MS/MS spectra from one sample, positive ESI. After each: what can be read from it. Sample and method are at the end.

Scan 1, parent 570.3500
104.1067:49[C5H14NO+] 133.0857:5 184.0730:100[C5H15NO4P+] 258.1098:2 510.2662:6 511.2690:9 552.3439:9[C30H51NO6P+ loss of H2O] 570.3551:14[C30H53NO7P+ (precursor)]
Call: [M+H]+ of LPC 22:5, C30H52NO7P. Confidence 0.91. tR 7.3 min.

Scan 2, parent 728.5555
95.0851:5[C7H11+] 109.1009:3 123.1166:2 263.2365:3 294.3149:11[C20H40N+] 337.2732:100[C21H37O3+] 339.2882:3 392.2920:17[C20H43NO4P+]
Call: Ion formula C41H79NO7P+; adduct and structure open. Likely class: Glycerophospholipids. Confidence 1.00. tR 22.1 min.

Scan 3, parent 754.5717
93.0694:3 95.0851:7[C7H11+] 107.0851:3 109.1008:4 121.1009:4 135.1166:2 294.3148:12[C20H40N+] 363.2887:100[C23H39O3+] 391.3200:2 392.2918:18[C20H43NO4P+]
Call: Ion formula C43H81NO7P+; adduct and structure open. Likely class: Glycerophospholipids. Confidence 1.00. tR 22.5 min.

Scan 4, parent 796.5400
121.0646:14[C8H9O+] 131.0701:13[C6H11O3+] 133.0858:100[C6H13O3+] 147.0802:13[C10H11O+] 149.0959:6[C10H13O+] 165.0908:20[C10H13O2+] 167.1064:4 175.0963:10[C8H15O4+] 177.1119:30[C8H17O4+] 191.1064:7[C12H15O2+] 193.1220:4[C12H17O2+] 209.1170:7[C12H17O3+] 211.1325:5[C12H19O3+] 221.1380:6[C10H21O5+] 233.1896:47[C16H25O+] 235.1324:4[C14H19O3+] 259.2051:11[C18H27O+] 277.2157:84[C18H29O2+] 278.2189:6 303.2316:5[C20H31O2+] 321.2418:9[C20H33O3+] 796.5417:6[C40H78NO14+ (precursor)]
Call: Ion C40H78NO14+, likely [M+NH4]+ of C40H74O14; structure open. Confidence 0.92. tR 5.5 min.
Candidates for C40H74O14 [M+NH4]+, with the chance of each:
  Triton X-100.13, CC(C)(C)CC(C)(C)c1ccc(OCCOCCOCCOCCOCCOCCOCCOCCOCCOCCOCCOCCOCCO)cc1 (0.46)
  CCCCCCCCc1ccc(OCCOCCOCCOCCOCCOCCOCCOCCOCCOCCOCCOCCOCCO)cc1 (0.13)
  not listed (0.41)

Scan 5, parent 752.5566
91.0537:11[C7H7+] 93.0694:15[C7H9+] 95.0851:29[C7H11+] 97.1007:73[C7H13+] 105.0695:10[C8H9+] 107.0852:11[C8H11+] 109.1009:20[C8H13+] 111.1165:43[C8H15+] 119.0852:17[C9H11+] 121.1009:17[C9H13+] 123.1167:10[C9H15+] 125.1320:11[C9H17+] 131.0855:10[C10H11+] 133.1009:14[C10H13+] 135.1166:10[C10H15+] 145.1010:9[C11H13+] 184.0727:12[C5H15NO4P+] 203.1787:12[C15H23+] 330.2789:27[C22H36NO+] 356.2945:34[C24H38NO+] 362.2762:15 611.5389:100[C41H71O3+]
Call: Ion formula C43H79NO7P+; adduct and structure open. Likely class: Glycerophospholipids. Confidence 0.99. tR 20.6 min.

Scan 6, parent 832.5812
146.9817:67[C2H5NaO4P+] 184.0731:3 491.2528:5[C25H41NaO6P+] 627.5340:34[C41H71O4+] 649.5159:100 773.5078:20[C43H75NaO8P+ loss of C3H9N] 832.5815:6[C46H84NNaO8P+ (precursor)]
Call: Ion C46H84NNaO8P+, likely [M+Na]+ of C46H84NO8P; structure open. Likely class: Glycerophospholipids. Confidence 0.95. tR 19.8 min.

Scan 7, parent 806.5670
184.0718:100[C9H12O4+•] 622.5192:7[C41H68NO3+] 623.5037:4 745.7368:7 746.5462:57[C44H77NO6P+ loss of C2H4O2] 747.5178:21[C43H74NO7P+•]
Call: Level 3: PC 38:6 | C46H80NO8P | [M+H]+. Only the total of carbons and double bonds is known. tR 17.9 min.

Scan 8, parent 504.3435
95.0853:1 109.1010:1 121.1010:1 124.9997:5[C2H6O4P+] 135.1167:1 163.0154:9[C5H8O4P+] 166.0627:1 181.0259:4[C5H10O5P+] 184.0733:2[C5H15NO4P+] 265.2524:1[C18H33O+] 309.2787:1[C20H37O2+] 445.2710:21[C23H42O6P+ loss of C3H9N] 446.2750:4 504.3441:100[C26H51NO6P+ (precursor)]
Call: [M+H]+ of LPC O-18:3, C26H50NO6P. Confidence 0.91. tR 7.8 min.

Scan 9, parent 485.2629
146.9816:22[C2H5NaO4P+] 176.9920:1 339.2885:15[C21H39O3+] 361.2690:1 441.2368:3[C21H39NaO6P+ loss of C2H4O] 485.2632:100[C23H43NaO7P+ (precursor)]
Call: Ion C23H43NaO7P+, likely [M+Na]+ of C23H43O7P; structure open. Confidence 0.95. tR 7.9 min.
Candidates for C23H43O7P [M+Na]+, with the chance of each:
  CCCCCCCCC=CCCCCCCCC(=O)OCC(O)COP1(=O)OCCO1 (in silico) (0.17)
  C=COP(=O)(O)OCC(O)COC(=O)CCCCCCCC=CCCCCCCCC (in silico) (0.03)
  not listed (0.80)

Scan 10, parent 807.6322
146.9818:14[C2H5NaO4P+] 584.5766:3 602.5868:2 624.5680:100 625.5720:27 748.5611:38[C42H80NNaO6P+ loss of C3H9N] 749.5648:11 807.6347:3[C45H89N2NaO6P+ (precursor)]
Call: [M+Na]+ of SM 40:2;O2, C45H89N2O6P. Confidence 0.94. tR 22.3 min.

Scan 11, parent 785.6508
184.0738:100[C5H15NO4P+] 724.6564:2 725.6483:24 726.6382:9 767.7186:18
Call: [M+H]+ of SM 40:2;O2, C45H89N2O6P (rule-based lipid annotation). Sum composition; the individual chains are not resolved. tR 22.6 min.

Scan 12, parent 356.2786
121.0646:35[C8H9O+] 133.0858:15 139.0752:5[C8H11O2+] 147.0795:3 165.0907:51[C10H13O2+] 183.0998:2 209.1157:4 227.1275:100[C12H19O4+] 339.2307:2
Call: Ion formula C20H38NO4+; adduct and structure open. Likely class: Benzene and substituted derivatives. Confidence 1.00. tR 6.4 min.

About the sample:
Source: Homo sapiens
Mass spectrometer: LTQ Velos ETD
Sample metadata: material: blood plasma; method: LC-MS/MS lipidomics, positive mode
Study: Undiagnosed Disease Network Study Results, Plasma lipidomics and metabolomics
